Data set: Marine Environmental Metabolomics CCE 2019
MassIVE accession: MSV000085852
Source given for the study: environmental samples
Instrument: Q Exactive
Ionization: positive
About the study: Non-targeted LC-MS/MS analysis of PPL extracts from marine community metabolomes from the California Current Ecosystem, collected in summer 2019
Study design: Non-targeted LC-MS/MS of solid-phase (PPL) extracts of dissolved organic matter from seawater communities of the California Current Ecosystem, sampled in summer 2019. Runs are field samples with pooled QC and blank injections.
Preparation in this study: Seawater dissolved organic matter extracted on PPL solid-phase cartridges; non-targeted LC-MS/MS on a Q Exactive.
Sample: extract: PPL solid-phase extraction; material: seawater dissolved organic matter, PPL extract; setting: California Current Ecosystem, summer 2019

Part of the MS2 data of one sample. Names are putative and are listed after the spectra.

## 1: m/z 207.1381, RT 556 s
Mz 81.071 y 11.2 ion C6H9+, Mz 91.055 y 24.5 ion C7H7+, Mz 93.070 y 10.9 ion C7H9+, Mz 95.050 y 9.8 ion C6H7O+, Mz 95.086 y 10.9 ion C7H11+, Mz 105.071 y 25.2 ion C8H9+, Mz 107.086 y 13.0 ion C8H11+, Mz 109.065 y 9.9 ion C7H9O+, Mz 117.070 y 7.9 ion C9H9+, Mz 119.086 y 54.0 ion C9H11+, Mz 121.065 y 13.0 ion C8H9O+, Mz 121.102 y 9.3 ion C9H13+, Mz 123.081 y 16.9 ion C8H11O+, Mz 133.102 y 39.6 ion C10H13+, Mz 145.102 y 16.4 ion C11H13+, Mz 147.080 y 23.7 ion C10H11O+, Mz 147.117 y 32.5 ion C11H15+, Mz 149.097 y 12.0 ion C10H13O+, Mz 161.096 y 17.2 ion C11H13O+, Mz 161.133 y 82.5 ion C12H17+, Mz 165.091 y 8.6 ion C10H13O2+, Mz 171.117 y 9.7 ion C13H15+, Mz 175.112 y 7.7 ion C12H15O+, Mz 179.107 y 9.6 ion C11H15O2+, Mz 179.143 y 16.9 ion C12H19O+, Mz 189.091 y 16.3, Mz 189.127 y 24.9 ion C13H17O+, Mz 207.138 y 100.0 ion precursor
## 2: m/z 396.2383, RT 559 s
Mz 93.071 y 7.5 ion C7H9+, Mz 125.060 y 5.7 ion C7H9O2+, Mz 133.101 y 4.8 ion C10H13+, Mz 135.117 y 14.4 ion C10H15+, Mz 147.117 y 11.5 ion C11H15+, Mz 153.091 y 15.7 ion C9H13O2+, Mz 161.133 y 8.2 ion C12H17+, Mz 177.127 y 5.5 ion C12H17O+, Mz 195.138 y 5.9 ion C12H19O2+, Mz 209.154 y 26.6 ion C13H21O2+, Mz 217.123 y 8.8 ion C14H17O2+, Mz 245.117 y 5.7, Mz 255.174 y 9.4 ion C18H23O+, Mz 273.185 y 20.7 ion C18H25O2+, Mz 283.169 y 11.6 ion C19H23O2+, Mz 287.128 y 4.7, Mz 291.195 y 19.7 ion C18H27O3+, Mz 301.179 y 29.7, Mz 305.139 y 10.9, Mz 315.194 y 6.2, Mz 319.154 y 4.5 ion C18H23O5+, Mz 319.190 y 19.7 ion C19H27O4+, Mz 329.175 y 7.5 ion C20H25O4+, Mz 347.151 y 5.9, Mz 347.185 y 100.0 ion C20H27O5+, Mz 361.202 y 8.4 ion C21H29O5+, Mz 365.196 y 13.4 ion C20H29O6+, Mz 379.212 y 48.5 ion C21H31O6+
## 3: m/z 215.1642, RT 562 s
Mz 79.055 y 12.9 ion C6H7+, Mz 81.070 y 85.9 ion C6H9+, Mz 83.086 y 32.7 ion C6H11+, Mz 85.065 y 5.6 ion C5H9O+, Mz 91.055 y 9.3 ion C7H7+, Mz 93.070 y 2.7, Mz 95.086 y 86.0 ion C7H11+, Mz 97.102 y 20.6 ion C7H13+, Mz 99.081 y 2.9, Mz 105.070 y 19.1 ion C8H9+, Mz 107.086 y 27.3 ion C8H11+, Mz 109.101 y 4.3 ion C8H13+, Mz 111.117 y 3.1, Mz 119.086 y 7.0 ion C9H11+, Mz 121.101 y 11.6 ion C9H13+, Mz 123.117 y 4.5 ion C9H15+, Mz 137.132 y 84.1 ion C10H17+, Mz 147.117 y 58.7 ion C11H15+, Mz 155.143 y 11.0 ion C10H19O+, Mz 165.127 y 10.6 ion C11H17O+, Mz 183.138 y 16.7 ion C11H19O2+, Mz 201.148 y 100.0 ion C11H21O3+
## 4: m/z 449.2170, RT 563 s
Mz 107.086 y 14.5 ion C8H11+, Mz 119.086 y 7.9 ion C9H11+, Mz 133.101 y 7.8 ion C10H13+, Mz 135.080 y 8.0 ion C9H11O+, Mz 149.096 y 7.6 ion C10H13O+, Mz 157.101 y 7.7 ion C12H13+, Mz 173.097 y 8.5 ion C12H13O+, Mz 237.128 y 7.8 ion C17H17O+, Mz 241.122 y 10.6 ion C16H17O2+, Mz 251.145 y 7.5 ion C18H19O+, Mz 267.138 y 8.0 ion C18H19O2+, Mz 269.153 y 9.5 ion C18H21O2+, Mz 285.149 y 48.8 ion C18H21O3+, Mz 297.148 y 10.7, Mz 311.164 y 8.0 ion C20H23O3+, Mz 313.144 y 11.8 ion C19H21O4+, Mz 325.143 y 7.8, Mz 325.180 y 7.8 ion C21H25O3+, Mz 331.154 y 32.8, Mz 339.159 y 12.4, Mz 353.174 y 12.9, Mz 357.170 y 10.0 ion C21H25O5+, Mz 371.185 y 8.9, Mz 381.168 y 8.7, Mz 389.200 y 10.5, Mz 399.179 y 35.8, Mz 417.191 y 100.0 ion C23H29O7+, Mz 449.217 y 23.9 ion precursor
## 5: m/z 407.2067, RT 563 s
Mz 107.086 y 33.2 ion C8H11+, Mz 119.086 y 29.4 ion C9H11+, Mz 157.102 y 30.7 ion C12H13+, Mz 171.116 y 28.7, Mz 201.091 y 100.0 ion C13H13O2+, Mz 227.107 y 46.3 ion C15H15O2+, Mz 227.142 y 34.2, Mz 241.123 y 43.7 ion C16H17O2+, Mz 255.102 y 44.3, Mz 255.138 y 52.0 ion C17H19O2+, Mz 269.119 y 42.7, Mz 269.153 y 46.1, Mz 283.133 y 32.5, Mz 287.128 y 36.4 ion C17H19O4+, Mz 287.164 y 36.4, Mz 297.149 y 52.2 ion C19H21O3+, Mz 301.143 y 29.5 ion C18H21O4+, Mz 311.164 y 41.6 ion C20H23O3+, Mz 315.122 y 48.9, Mz 315.159 y 51.0 ion C19H23O4+, Mz 329.174 y 53.5, Mz 343.154 y 29.2 ion C20H23O5+, Mz 347.149 y 54.6, Mz 347.186 y 35.5 ion C20H27O5+, Mz 357.170 y 35.2 ion C21H25O5+, Mz 375.142 y 38.9, Mz 375.182 y 44.2 ion C21H27O6+, Mz 407.206 y 38.7 ion precursor
## 6: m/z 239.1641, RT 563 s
Mz 79.055 y 12.3 ion C6H7+, Mz 81.070 y 20.3 ion C6H9+, Mz 93.070 y 17.5 ion C7H9+, Mz 95.050 y 29.1 ion C6H7O+, Mz 95.086 y 25.4 ion C7H11+, Mz 97.065 y 12.5 ion C6H9O+, Mz 105.070 y 16.1 ion C8H9+, Mz 107.086 y 13.4 ion C8H11+, Mz 109.065 y 11.1 ion C7H9O+, Mz 109.102 y 13.6 ion C8H13+, Mz 115.076 y 9.2 ion C6H11O2+, Mz 119.086 y 26.6 ion C9H11+, Mz 121.101 y 29.4 ion C9H13+, Mz 133.101 y 14.3 ion C10H13+, Mz 135.117 y 11.2 ion C10H15+, Mz 137.096 y 12.4 ion C9H13O+, Mz 139.112 y 23.8 ion C9H15O+, Mz 147.117 y 12.5 ion C11H15+, Mz 151.039 y 22.7, Mz 161.132 y 19.3 ion C12H17+, Mz 175.148 y 27.7 ion C13H19+, Mz 179.107 y 18.7 ion C11H15O2+, Mz 179.143 y 14.3 ion C12H19O+, Mz 207.102 y 16.6, Mz 207.138 y 22.3 ion C13H19O2+, Mz 211.169 y 53.0 ion C13H23O2+, Mz 221.154 y 41.2 ion C14H21O2+, Mz 239.164 y 100.0 ion precursor
## 7: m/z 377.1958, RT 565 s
Mz 119.086 y 40.1 ion C9H11+, Mz 157.101 y 43.4 ion C12H13+, Mz 171.117 y 45.5 ion C13H15+, Mz 173.096 y 41.7 ion C12H13O+, Mz 183.117 y 40.6 ion C14H15+, Mz 197.132 y 44.8 ion C15H17+, Mz 211.112 y 52.3 ion C15H15O+, Mz 211.148 y 41.9, Mz 215.107 y 50.1 ion C14H15O2+, Mz 225.128 y 63.1 ion C16H17O+, Mz 229.122 y 53.7 ion C15H17O2+, Mz 239.107 y 47.8, Mz 239.144 y 57.4 ion C17H19O+, Mz 243.138 y 44.2, Mz 257.117 y 56.3 ion C16H17O3+, Mz 257.154 y 70.1 ion C17H21O2+, Mz 267.138 y 57.4 ion C18H19O2+, Mz 271.133 y 43.8 ion C17H19O3+, Mz 271.168 y 53.4, Mz 281.154 y 56.7 ion C19H21O2+, Mz 285.149 y 77.4 ion C18H21O3+, Mz 299.165 y 100.0 ion C19H23O3+, Mz 317.138 y 47.9, Mz 317.175 y 74.2 ion C19H25O4+, Mz 327.160 y 59.6 ion C20H23O4+, Mz 345.170 y 85.0 ion C20H25O5+, Mz 359.186 y 52.7 ion C21H27O5+, Mz 377.199 y 83.4 ion precursor
## 8: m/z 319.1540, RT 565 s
Mz 119.086 y 33.2 ion C9H11+, Mz 145.101 y 45.5 ion C11H13+, Mz 157.101 y 59.8 ion C12H13+, Mz 159.117 y 34.2 ion C12H15+, Mz 171.117 y 80.5 ion C13H15+, Mz 185.096 y 35.4 ion C13H13O+, Mz 185.132 y 47.2 ion C14H17+, Mz 187.112 y 31.0 ion C13H15O+, Mz 199.112 y 71.4 ion C14H15O+, Mz 213.127 y 71.8 ion C15H17O+, Mz 217.122 y 69.6 ion C14H17O2+, Mz 227.106 y 50.1, Mz 231.138 y 40.0 ion C15H19O2+, Mz 241.122 y 74.4 ion C16H17O2+, Mz 241.158 y 37.4, Mz 245.117 y 42.0 ion C15H17O3+, Mz 245.153 y 35.4, Mz 255.174 y 38.0, Mz 259.133 y 100.0 ion C16H19O3+, Mz 259.169 y 52.1, Mz 270.178 y 52.9, Mz 273.185 y 64.6, Mz 287.128 y 86.4 ion C17H19O4+, Mz 287.164 y 33.4, Mz 301.144 y 30.8 ion C18H21O4+, Mz 301.180 y 58.8, Mz 305.138 y 33.1, Mz 319.154 y 87.5 ion precursor
## 9: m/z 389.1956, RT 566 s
Mz 145.102 y 22.6 ion C11H13+, Mz 157.102 y 23.6 ion C12H13+, Mz 195.117 y 21.5 ion C15H15+, Mz 209.097 y 21.3 ion C15H13O+, Mz 209.133 y 21.3 ion C16H17+, Mz 223.112 y 27.8 ion C16H15O+, Mz 223.148 y 24.6 ion C17H19+, Mz 227.107 y 25.2 ion C15H15O2+, Mz 237.127 y 28.6, Mz 241.123 y 24.8 ion C16H17O2+, Mz 251.144 y 31.2 ion C18H19O+, Mz 255.138 y 21.6 ion C17H19O2+, Mz 269.121 y 25.9, Mz 269.153 y 43.4, Mz 279.137 y 22.0, Mz 283.133 y 33.6 ion C18H19O3+, Mz 283.169 y 28.8 ion C19H23O2+, Mz 293.153 y 22.8, Mz 297.113 y 22.5, Mz 297.149 y 33.2 ion C19H21O3+, Mz 311.165 y 44.0 ion C20H23O3+, Mz 315.159 y 23.8 ion C19H23O4+, Mz 329.139 y 27.5 ion C19H21O5+, Mz 329.176 y 41.3 ion C20H25O4+, Mz 339.159 y 25.1 ion C21H23O4+, Mz 357.171 y 43.6 ion C21H25O5+, Mz 371.185 y 29.1, Mz 389.196 y 100.0 ion precursor
## 10: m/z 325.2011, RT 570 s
Mz 87.045 y 7.0 ion C4H7O2+, Mz 99.081 y 60.6 ion C6H11O+, Mz 107.086 y 10.4 ion C8H11+, Mz 109.102 y 7.1 ion C8H13+, Mz 115.039 y 73.8 ion C5H7O3+, Mz 121.101 y 11.4 ion C9H13+, Mz 139.039 y 7.5 ion C7H7O3+, Mz 145.101 y 8.0 ion C11H13+, Mz 149.096 y 19.2 ion C10H13O+, Mz 163.112 y 7.3 ion C11H15O+, Mz 167.070 y 11.7 ion C9H11O3+, Mz 167.107 y 48.7 ion C10H15O2+, Mz 173.096 y 8.2 ion C12H13O+, Mz 177.091 y 9.8 ion C11H13O2+, Mz 191.107 y 22.1 ion C12H15O2+, Mz 195.102 y 100.0 ion C11H15O3+, Mz 199.133 y 36.6 ion C11H19O3+, Mz 205.159 y 15.5 ion C14H21O+, Mz 223.097 y 61.8 ion C12H15O4+, Mz 223.132 y 28.3, Mz 227.128 y 20.7 ion C12H19O4+, Mz 247.170 y 12.4 ion C16H23O2+, Mz 255.123 y 53.8 ion C13H19O5+, Mz 265.181 y 7.4 ion C16H25O3+, Mz 275.165 y 6.5 ion C17H23O3+, Mz 279.196 y 75.0 ion C17H27O3+, Mz 293.175 y 10.9 ion C17H25O4+, Mz 325.201 y 9.2 ion precursor
## 11: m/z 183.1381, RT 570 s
Mz 79.055 y 11.8 ion C6H7+, Mz 81.071 y 100.0 ion C6H9+, Mz 83.086 y 9.5 ion C6H11+, Mz 85.065 y 13.2 ion C5H9O+, Mz 91.055 y 13.4 ion C7H7+, Mz 93.070 y 22.8 ion C7H9+, Mz 95.050 y 4.4 ion C6H7O+, Mz 95.086 y 97.7 ion C7H11+, Mz 97.102 y 8.9 ion C7H13+, Mz 99.081 y 4.2 ion C6H11O+, Mz 105.070 y 16.3 ion C8H9+, Mz 107.086 y 6.4 ion C8H11+, Mz 109.065 y 8.5 ion C7H9O+, Mz 109.102 y 10.2 ion C8H13+, Mz 111.081 y 7.7 ion C7H11O+, Mz 113.964 y 34.0, Mz 119.086 y 15.1 ion C9H11+, Mz 121.101 y 6.1 ion C9H13+, Mz 123.081 y 9.3 ion C8H11O+, Mz 123.117 y 11.7 ion C9H15+, Mz 131.974 y 9.6, Mz 137.133 y 36.7 ion C10H17+, Mz 141.959 y 5.3, Mz 147.117 y 29.4 ion C11H15+, Mz 151.075 y 12.8, Mz 155.086 y 3.9, Mz 165.127 y 10.2 ion C11H17O+, Mz 183.138 y 12.5 ion precursor
## 12: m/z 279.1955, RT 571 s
Mz 95.086 y 28.4 ion C7H11+, Mz 119.086 y 25.7 ion C9H11+, Mz 121.101 y 25.6 ion C9H13+, Mz 131.086 y 29.3 ion C10H11+, Mz 133.101 y 26.7 ion C10H13+, Mz 145.101 y 32.6 ion C11H13+, Mz 149.024 y 43.4, Mz 149.096 y 48.2 ion C10H13O+, Mz 159.081 y 34.1, Mz 159.117 y 44.3 ion C12H15+, Mz 163.112 y 42.8 ion C11H15O+, Mz 167.070 y 33.9 ion C9H11O3+, Mz 173.096 y 26.3, Mz 173.133 y 32.6 ion C13H17+, Mz 187.112 y 27.1, Mz 191.107 y 40.7 ion C12H15O2+, Mz 201.091 y 25.3, Mz 201.128 y 52.1 ion C14H17O+, Mz 205.123 y 24.3 ion C13H17O2+, Mz 205.159 y 57.2 ion C14H21O+, Mz 219.101 y 42.2, Mz 219.137 y 47.8, Mz 223.133 y 56.6 ion C13H19O3+, Mz 233.153 y 26.6, Mz 247.096 y 32.6, Mz 247.134 y 35.5, Mz 261.187 y 30.2 ion C17H25O2+, Mz 279.196 y 100.0 ion precursor
## 13: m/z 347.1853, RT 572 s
Mz 129.018 y 63.6 ion C5H5O4+, Mz 157.101 y 28.9 ion C12H13+, Mz 159.117 y 26.8 ion C12H15+, Mz 171.117 y 32.3 ion C13H15+, Mz 183.117 y 26.0 ion C14H15+, Mz 199.112 y 40.4 ion C14H15O+, Mz 209.133 y 32.7 ion C16H17+, Mz 213.092 y 26.8 ion C14H13O2+, Mz 213.128 y 46.9 ion C15H17O+, Mz 223.148 y 27.2, Mz 227.108 y 42.5 ion C15H15O2+, Mz 227.143 y 53.9 ion C16H19O+, Mz 241.123 y 35.8 ion C16H17O2+, Mz 241.159 y 33.4 ion C17H21O+, Mz 255.102 y 29.5, Mz 255.138 y 56.8 ion C17H19O2+, Mz 269.154 y 70.6 ion C18H21O2+, Mz 273.149 y 40.2 ion C17H21O3+, Mz 283.169 y 29.1 ion C19H23O2+, Mz 287.128 y 50.6 ion C17H19O4+, Mz 287.164 y 71.0 ion C18H23O3+, Mz 297.149 y 30.7 ion C19H21O3+, Mz 301.180 y 46.5 ion C19H25O3+, Mz 311.166 y 32.7 ion C20H23O3+, Mz 315.124 y 28.1, Mz 315.159 y 66.7 ion C19H23O4+, Mz 329.175 y 78.0 ion C20H25O4+, Mz 347.185 y 100.0 ion precursor
## 14: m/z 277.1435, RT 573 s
Mz 119.086 y 2.5, Mz 145.101 y 2.1, Mz 147.116 y 2.1, Mz 157.101 y 3.3, Mz 159.117 y 2.5, Mz 161.096 y 2.2, Mz 171.117 y 5.6 ion C13H15+, Mz 173.132 y 2.6, Mz 175.112 y 3.2, Mz 185.097 y 2.2, Mz 189.127 y 2.8, Mz 199.112 y 6.8 ion C14H15O+, Mz 203.107 y 100.0 ion C13H15O2+, Mz 217.088 y 3.2, Mz 217.123 y 10.2 ion C14H17O2+, Mz 217.157 y 2.1, Mz 227.107 y 8.4 ion C15H15O2+, Mz 231.138 y 2.4, Mz 245.118 y 6.2 ion C15H17O3+, Mz 245.154 y 2.3, Mz 259.132 y 5.1, Mz 259.170 y 3.2, Mz 277.144 y 13.3 ion precursor
## 15: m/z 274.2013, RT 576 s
Mz 81.071 y 4.6 ion C6H9+, Mz 95.086 y 7.6 ion C7H11+, Mz 105.070 y 3.3, Mz 119.086 y 5.2 ion C9H11+, Mz 121.101 y 2.5, Mz 123.081 y 3.2, Mz 133.101 y 4.4 ion C10H13+, Mz 135.117 y 2.8, Mz 137.133 y 4.5 ion C10H17+, Mz 147.117 y 2.9, Mz 161.133 y 28.6 ion C12H17+, Mz 171.117 y 5.8 ion C13H15+, Mz 179.143 y 18.9 ion C12H19O+, Mz 189.127 y 10.1 ion C13H17O+, Mz 207.138 y 9.3 ion C13H19O2+, Mz 225.148 y 14.1 ion C13H21O3+, Mz 243.159 y 100.0 ion C13H23O4+, Mz 257.175 y 7.1
## 16: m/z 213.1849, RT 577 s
Mz 79.055 y 8.6 ion C6H7+, Mz 81.071 y 50.5 ion C6H9+, Mz 83.086 y 11.8 ion C6H11+, Mz 85.065 y 8.4 ion C5H9O+, Mz 91.055 y 1.2, Mz 93.070 y 16.7 ion C7H9+, Mz 95.086 y 58.9 ion C7H11+, Mz 97.102 y 7.9 ion C7H13+, Mz 99.081 y 7.2 ion C6H11O+, Mz 107.086 y 20.3 ion C8H11+, Mz 109.102 y 12.1 ion C8H13+, Mz 111.081 y 1.7, Mz 111.117 y 1.6, Mz 113.096 y 4.0 ion C7H13O+, Mz 121.101 y 28.1, Mz 123.117 y 9.3 ion C9H15+, Mz 125.096 y 1.6, Mz 135.117 y 23.3 ion C10H15+, Mz 137.133 y 8.3 ion C10H17+, Mz 139.112 y 1.7, Mz 149.133 y 2.7 ion C11H17+, Mz 177.164 y 21.1 ion C13H21+, Mz 195.174 y 1.3, Mz 213.185 y 100.0 ion precursor
## 17: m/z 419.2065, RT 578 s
Mz 105.070 y 32.6 ion C8H9+, Mz 107.086 y 33.3 ion C8H11+, Mz 119.086 y 36.5 ion C9H11+, Mz 121.101 y 31.3 ion C9H13+, Mz 133.102 y 34.2 ion C10H13+, Mz 157.101 y 38.7 ion C12H13+, Mz 161.096 y 32.6 ion C11H13O+, Mz 171.117 y 32.2 ion C13H15+, Mz 183.117 y 31.5 ion C14H15+, Mz 189.092 y 33.4 ion C12H13O2+, Mz 211.112 y 32.3 ion C15H15O+, Mz 213.128 y 31.4 ion C15H17O+, Mz 225.127 y 45.4 ion C16H17O+, Mz 239.143 y 32.5, Mz 253.123 y 41.1 ion C17H17O2+, Mz 267.139 y 50.0 ion C18H19O2+, Mz 281.118 y 31.3, Mz 281.154 y 52.3 ion C19H21O2+, Mz 299.128 y 30.4 ion C18H19O4+, Mz 299.165 y 44.0 ion C19H23O3+, Mz 309.149 y 37.8 ion C20H21O3+, Mz 327.160 y 53.4 ion C20H23O4+, Mz 341.175 y 42.8 ion C21H25O4+, Mz 359.186 y 40.8 ion C21H27O5+, Mz 369.170 y 45.7 ion C22H25O5+, Mz 387.182 y 52.5 ion C22H27O6+, Mz 401.193 y 31.7, Mz 419.212 y 100.0 ion precursor
## 18: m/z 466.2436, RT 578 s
Mz 107.086 y 24.3 ion C8H11+, Mz 109.102 y 25.3 ion C8H13+, Mz 119.086 y 26.7 ion C9H11+, Mz 133.102 y 28.0 ion C10H13+, Mz 145.101 y 27.5 ion C11H13+, Mz 173.096 y 28.5 ion C12H13O+, Mz 251.144 y 26.5 ion C18H19O+, Mz 269.153 y 27.6, Mz 279.139 y 32.4, Mz 283.170 y 24.2 ion C19H23O2+, Mz 297.149 y 30.1, Mz 311.165 y 42.4, Mz 321.150 y 25.8 ion C21H21O3+, Mz 325.144 y 33.4, Mz 329.176 y 31.0 ion C20H25O4+, Mz 339.160 y 68.1 ion C21H23O4+, Mz 343.155 y 28.5, Mz 343.190 y 29.9 ion C21H27O4+, Mz 353.175 y 31.4 ion C22H25O4+, Mz 357.170 y 62.5 ion C21H25O5+, Mz 367.152 y 34.7, Mz 371.185 y 55.2 ion C22H27O5+, Mz 385.165 y 33.3 ion C22H25O6+, Mz 389.197 y 47.0 ion C22H29O6+, Mz 399.177 y 51.9, Mz 417.191 y 100.0 ion C23H29O7+, Mz 431.203 y 44.4, Mz 449.217 y 33.3 ion C24H33O8+
## 19: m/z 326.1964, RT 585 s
Mz 81.070 y 2.2, Mz 83.086 y 2.5, Mz 93.070 y 3.3, Mz 95.086 y 6.7 ion C7H11+, Mz 97.065 y 6.2 ion C6H9O+, Mz 101.024 y 5.3 ion C4H5O3+, Mz 107.086 y 4.2 ion C8H11+, Mz 109.065 y 3.0, Mz 111.081 y 100.0 ion C7H11O+, Mz 119.086 y 6.9 ion C9H11+, Mz 121.101 y 4.3 ion C9H13+, Mz 123.081 y 3.0, Mz 123.117 y 3.8, Mz 125.096 y 5.2 ion C8H13O+, Mz 133.101 y 3.9, Mz 137.096 y 4.8 ion C9H13O+, Mz 151.112 y 6.8 ion C10H15O+, Mz 161.096 y 5.1 ion C11H13O+, Mz 165.091 y 5.6 ion C10H13O2+, Mz 179.107 y 15.3 ion C11H15O2+, Mz 181.159 y 2.8, Mz 189.091 y 3.1, Mz 207.102 y 38.0 ion C12H15O3+, Mz 223.133 y 6.0 ion C13H19O3+, Mz 225.112 y 10.7 ion C12H17O4+, Mz 281.175 y 2.4, Mz 309.170 y 6.0 ion C17H25O5+, Mz 326.196 y 9.3 ion precursor
## 20: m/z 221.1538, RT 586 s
Mz 79.055 y 11.0 ion C6H7+, Mz 81.071 y 28.1 ion C6H9+, Mz 91.055 y 11.5 ion C7H7+, Mz 93.070 y 19.5 ion C7H9+, Mz 95.086 y 38.4 ion C7H11+, Mz 105.070 y 31.8 ion C8H9+, Mz 107.086 y 20.8 ion C8H11+, Mz 109.102 y 15.1 ion C8H13+, Mz 119.086 y 42.1 ion C9H11+, Mz 121.101 y 16.2 ion C9H13+, Mz 123.081 y 44.7 ion C8H11O+, Mz 129.071 y 20.1, Mz 133.101 y 46.8 ion C10H13+, Mz 137.096 y 28.7 ion C9H13O+, Mz 143.086 y 23.0 ion C11H11+, Mz 147.081 y 15.2 ion C10H11O+, Mz 147.117 y 30.3 ion C11H15+, Mz 157.101 y 12.5 ion C12H13+, Mz 161.096 y 30.2 ion C11H13O+, Mz 161.133 y 27.8 ion C12H17+, Mz 165.091 y 13.8 ion C10H13O2+, Mz 175.112 y 11.4 ion C12H15O+, Mz 175.148 y 60.2 ion C13H19+, Mz 179.107 y 10.8 ion C11H15O2+, Mz 185.133 y 62.5 ion C14H17+, Mz 193.159 y 24.6 ion C13H21O+, Mz 203.143 y 55.1 ion C14H19O+, Mz 221.153 y 100.0 ion precursor
## 21: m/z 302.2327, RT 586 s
Mz 81.070 y 7.9 ion C6H9+, Mz 85.066 y 6.3 ion C5H9O+, Mz 93.070 y 3.9, Mz 95.086 y 8.4 ion C7H11+, Mz 99.045 y 3.8, Mz 105.070 y 3.3, Mz 107.086 y 4.3 ion C8H11+, Mz 109.101 y 4.6 ion C8H13+, Mz 111.081 y 4.0, Mz 113.060 y 6.2 ion C6H9O2+, Mz 119.086 y 4.4 ion C9H11+, Mz 121.102 y 5.3 ion C9H13+, Mz 123.117 y 2.7, Mz 133.101 y 4.5 ion C10H13+, Mz 135.117 y 6.2 ion C10H15+, Mz 147.117 y 3.2, Mz 149.133 y 4.5 ion C11H17+, Mz 175.149 y 2.8, Mz 189.164 y 10.0 ion C14H21+, Mz 199.148 y 2.7, Mz 225.128 y 4.0, Mz 225.185 y 49.4 ion C14H25O2+, Mz 235.169 y 7.6 ion C15H23O2+, Mz 242.125 y 4.6, Mz 253.180 y 100.0 ion C15H25O3+, Mz 267.196 y 3.0, Mz 270.116 y 3.9, Mz 284.172 y 3.7
## 22: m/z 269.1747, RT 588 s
Mz 81.071 y 24.1 ion C6H9+, Mz 93.070 y 16.6 ion C7H9+, Mz 95.086 y 34.7 ion C7H11+, Mz 107.086 y 17.9 ion C8H11+, Mz 109.102 y 35.7 ion C8H13+, Mz 119.086 y 10.5 ion C9H11+, Mz 121.101 y 21.8 ion C9H13+, Mz 125.096 y 12.0 ion C8H13O+, Mz 133.101 y 11.4 ion C10H13+, Mz 135.081 y 17.3 ion C9H11O+, Mz 135.117 y 17.4 ion C10H15+, Mz 137.096 y 15.6 ion C9H13O+, Mz 139.075 y 16.1 ion C8H11O2+, Mz 149.132 y 21.2 ion C11H17+, Mz 151.148 y 13.2 ion C11H19+, Mz 159.117 y 12.0 ion C12H15+, Mz 167.143 y 11.2 ion C11H19O+, Mz 173.132 y 15.9 ion C13H17+, Mz 175.148 y 15.0 ion C13H19+, Mz 191.144 y 13.1 ion C13H19O+, Mz 193.159 y 11.6 ion C13H21O+, Mz 195.138 y 100.0 ion C12H19O2+, Mz 209.099 y 16.0, Mz 209.133 y 25.4, Mz 215.180 y 11.5, Mz 223.148 y 13.5, Mz 237.149 y 10.8 ion C14H21O3+, Mz 251.200 y 50.8

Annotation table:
1 (207.1381): Composition C13H19O2+; not identified further.
2 (396.2383): Ion C21H34NO6+, likely [M+NH4]+ of C21H30O6; structure open.
3 (215.1642): Ion C12H23O3+, likely [M+H]+ of C12H22O3; structure open.
4 (449.2170): Ion C24H33O8+, likely [M+H]+ of C24H32O8; structure open.
5 (407.2067): Ion C22H31O7+, likely [M+H]+ of C22H30O7; structure open.
6 (239.1641): Composition C14H23O3+; not identified further.
7 (377.1958): Composition C21H29O6+; not identified further.
8 (319.1540): Composition C18H23O5+; not identified further.
9 (389.1956): Composition C22H29O6+; not identified further.
10 (325.2011): Composition C18H29O5+; not identified further.
11 (183.1381): Composition C11H19O2+; not identified further.
12 (279.1955): Composition C17H27O3+; not identified further.
13 (347.1853): Composition C20H27O5+; not identified further.
14 (277.1435): Composition C16H21O4+; not identified further.
15 (274.2013): Composition C14H28NO4+; not identified further.
16 (213.1849): Ion C13H25O2+, likely [M+H]+ of C13H24O2; structure open.
17 (419.2065): Composition C23H31O7+; not identified further.
18 (466.2436): Ion C24H36NO8+, likely [M+NH4]+ of C24H32O8; structure open.
19 (326.1964): Best ion formula, uncertain: C17H28NO5+.
20 (221.1538): Composition C14H21O2+; not identified further.
21 (302.2327): Composition C16H32NO4+; not identified further.
22 (269.1747): Composition C15H25O4+; not identified further.
